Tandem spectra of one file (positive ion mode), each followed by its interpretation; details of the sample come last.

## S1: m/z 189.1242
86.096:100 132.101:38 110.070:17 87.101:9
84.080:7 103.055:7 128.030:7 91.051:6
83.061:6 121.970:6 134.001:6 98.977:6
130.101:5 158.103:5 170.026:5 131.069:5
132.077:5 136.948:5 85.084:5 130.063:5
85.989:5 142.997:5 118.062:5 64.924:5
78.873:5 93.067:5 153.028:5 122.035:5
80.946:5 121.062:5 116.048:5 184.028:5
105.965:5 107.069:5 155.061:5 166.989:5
Likely formula C8H16N2O3 ([M+H]+, ion C8H17N2O3+). Likely class: Carboxylic acids and derivatives. Confidence 0.91. RT = 35 s.
Chance of each structure for C8H16N2O3 [M+H]+: Gly-Leu, CC(C)CC(NC(=O)CN)C(=O)O: 0.28; Gly-Ile, CCC(C)C(NC(=O)CN)C(=O)O: 0.04; H-Gly-NLE-OH, CCCCC(NC(=O)CN)C(=O)O: 0.03; none of these: 0.65
Fragment ions: 132.101 = C6H14NO2+; 121.062 = C3H9N2O3+; 93.067 = C2H9N2O2+; 91.051 = C2H7N2O2+; 86.096 = C5H12N+; 84.080 = C5H10N+; 83.061 = C4H7N2+

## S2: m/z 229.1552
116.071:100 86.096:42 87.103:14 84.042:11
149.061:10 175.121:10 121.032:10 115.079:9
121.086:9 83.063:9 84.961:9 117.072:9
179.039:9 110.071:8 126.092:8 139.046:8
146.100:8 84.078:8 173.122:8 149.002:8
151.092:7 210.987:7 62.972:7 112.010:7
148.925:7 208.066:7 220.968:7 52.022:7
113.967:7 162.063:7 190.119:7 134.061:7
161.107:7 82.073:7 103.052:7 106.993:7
The ion is C11H21N2O3+. Likely class: Carboxylic acids and derivatives. Confidence 0.92. RT = 48 s.
Fragment ions: 161.107 = C10H13N2+; 134.061 = C8H8NO+; 126.092 = C7H12NO+; 121.086 = C5H13O3+; 116.071 = C5H10NO2+; 86.096 = C5H12N+

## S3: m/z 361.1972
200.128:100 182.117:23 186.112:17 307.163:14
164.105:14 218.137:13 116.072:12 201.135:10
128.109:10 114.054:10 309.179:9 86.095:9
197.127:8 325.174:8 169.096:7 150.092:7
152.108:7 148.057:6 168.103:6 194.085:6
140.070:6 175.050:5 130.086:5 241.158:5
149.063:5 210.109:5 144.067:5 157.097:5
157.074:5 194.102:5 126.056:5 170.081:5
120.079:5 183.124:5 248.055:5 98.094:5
The ion is C16H29N2O7+. Confidence 0.93. RT = 75 s.
Fragment ions: 325.174 = C16H25N2O5+; 200.128 = C10H18NO3+; 194.102 = C7H16NO5+; 186.112 = C9H16NO3+; 182.117 = C10H16NO2+; 175.050 = C9H7N2O2+; 170.081 = C8H12NO3+; 168.103 = C9H14NO2+; 157.097 = C7H13N2O2+; 152.108 = C9H14NO+; 150.092 = C9H12NO+; 140.070 = C7H10NO2+; 130.086 = C6H12NO2+; 126.056 = C6H8NO2+; 116.072 = C5H10NO2+; 114.054 = C5H8NO2+

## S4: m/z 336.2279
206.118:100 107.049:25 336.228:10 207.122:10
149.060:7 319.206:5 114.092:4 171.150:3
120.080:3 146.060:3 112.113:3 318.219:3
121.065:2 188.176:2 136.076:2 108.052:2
Likely formula C18H29N3O3 ([M+H]+, ion C18H30N3O3+). Likely class: Phenols. Confidence 0.97. RT = 77 s.
Chance of each structure for C18H29N3O3 [M+H]+: CC(=O)NCCCCNCCCNC(=O)CCc1ccc(O)cc1 (in silico): 0.22; none of these: 0.78
Fragment ions: 336.228 = C18H30N3O3+ (precursor); 206.118 = C12H16NO2+; 149.060 = C9H9O2+; 107.049 = C7H7O+

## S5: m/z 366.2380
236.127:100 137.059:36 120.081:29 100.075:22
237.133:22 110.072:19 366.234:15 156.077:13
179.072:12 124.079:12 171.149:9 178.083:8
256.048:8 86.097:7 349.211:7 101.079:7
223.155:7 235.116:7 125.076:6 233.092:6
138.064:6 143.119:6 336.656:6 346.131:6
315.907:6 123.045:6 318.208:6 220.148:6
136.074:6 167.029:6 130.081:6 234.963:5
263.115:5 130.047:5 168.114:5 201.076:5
C19H32N3O4+ fits the precursor and fragments; [M+H]+ of C19H31N3O4. Structure not assigned. RT = 117 s.
Fragment ions: 349.211 = C19H29N2O4+; 236.127 = C13H18NO3+; 178.083 = C5H12N3O4+; 171.149 = C9H19N2O+; 156.077 = C6H10N3O2+; 143.119 = C7H15N2O+; 137.059 = C8H9O2+; 136.074 = C8H10NO+; 123.045 = C7H7O2+; 120.081 = C8H10N+; 110.072 = C5H8N3+; 100.075 = C5H10NO+; 86.097 = C5H12N+

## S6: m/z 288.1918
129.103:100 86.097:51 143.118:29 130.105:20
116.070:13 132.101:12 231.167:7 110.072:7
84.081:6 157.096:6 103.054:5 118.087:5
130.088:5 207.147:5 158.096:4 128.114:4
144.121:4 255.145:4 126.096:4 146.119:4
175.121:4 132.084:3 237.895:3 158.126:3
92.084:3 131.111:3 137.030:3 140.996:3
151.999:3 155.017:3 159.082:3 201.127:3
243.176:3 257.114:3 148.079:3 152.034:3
Likely formula C13H25N3O4 ([M+H]+, ion C13H26N3O4+). Confidence 0.99. RT = 141 s.
Chance of each structure for C13H25N3O4 [M+H]+: Gly-Val-Ile, CCC(C)C(NC(=O)C(NC(=O)CN)C(C)C)C(=O)O: 0.10; Gly-Ile-Val, CCC(C)C(NC(=O)CN)C(=O)NC(C(=O)O)C(C)C: 0.06; Gly-Leu-Val, CC(C)CC(NC(=O)CN)C(=O)NC(C(=O)O)C(C)C: 0.04; Gly-Val-Leu, CC(C)CC(NC(=O)C(NC(=O)CN)C(C)C)C(=O)O: 0.04; none of these: 0.76
Fragment ions: 158.096 = C11H12N+; 143.118 = C7H15N2O+; 132.101 = C6H14NO2+; 130.088 = C6H12NO2+; 129.103 = C6H13N2O+; 118.087 = C5H12NO2+; 116.070 = C5H10NO2+; 110.072 = C5H8N3+; 103.054 = C8H7+; 86.097 = C5H12N+; 84.081 = C5H10N+

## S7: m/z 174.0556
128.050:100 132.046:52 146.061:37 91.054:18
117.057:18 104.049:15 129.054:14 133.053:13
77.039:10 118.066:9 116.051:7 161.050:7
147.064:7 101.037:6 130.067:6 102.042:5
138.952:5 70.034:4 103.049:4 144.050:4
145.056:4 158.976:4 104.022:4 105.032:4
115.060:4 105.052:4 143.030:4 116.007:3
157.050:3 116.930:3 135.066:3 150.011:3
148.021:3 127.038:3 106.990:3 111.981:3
Level 3: related to the [M+H]+ ion of (2-oxo-2,3-dihydro-1H-indol-3-yl)acetic acid, O=C(O)CC1C(O)=Nc2ccccc21, with -H2O (-18.0106 Da). That gives C10H8NO2+. The link is tentative. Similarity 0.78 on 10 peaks. RT = 152 s.
Fragment ions: 146.061 = C9H8NO+; 132.046 = C8H6NO+; 128.050 = C9H6N+; 118.066 = C8H8N+; 104.049 = C7H6N+; 101.037 = C8H5+; 91.054 = C7H7+; 77.039 = C6H5+

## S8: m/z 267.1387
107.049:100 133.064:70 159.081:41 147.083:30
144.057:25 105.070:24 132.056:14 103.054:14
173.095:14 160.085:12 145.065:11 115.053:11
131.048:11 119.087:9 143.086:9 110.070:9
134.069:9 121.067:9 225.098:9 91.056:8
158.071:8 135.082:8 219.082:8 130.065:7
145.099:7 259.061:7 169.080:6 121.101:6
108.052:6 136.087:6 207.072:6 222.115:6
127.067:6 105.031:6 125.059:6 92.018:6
The ion is C18H19O2+. Confidence 0.96. RT = 239 s.
Fragment ions: 219.082 = C16H11O+; 173.095 = C12H13O+; 159.081 = C11H11O+; 145.065 = C10H9O+; 143.086 = C11H11+; 133.064 = C9H9O+; 131.048 = C9H7O+; 125.059 = C7H9O2+; 121.101 = C9H13+; 119.087 = C9H11+; 115.053 = C9H7+; 107.049 = C7H7O+; 105.070 = C8H9+; 103.054 = C8H7+; 91.056 = C7H7+

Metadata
Source: Mus musculus
Acquired on: maXis
Time: day of treatment: d3
Treatment: pHMO in drinking water
Method: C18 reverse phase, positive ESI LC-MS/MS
Material: feces
Treatment stage: Treatment
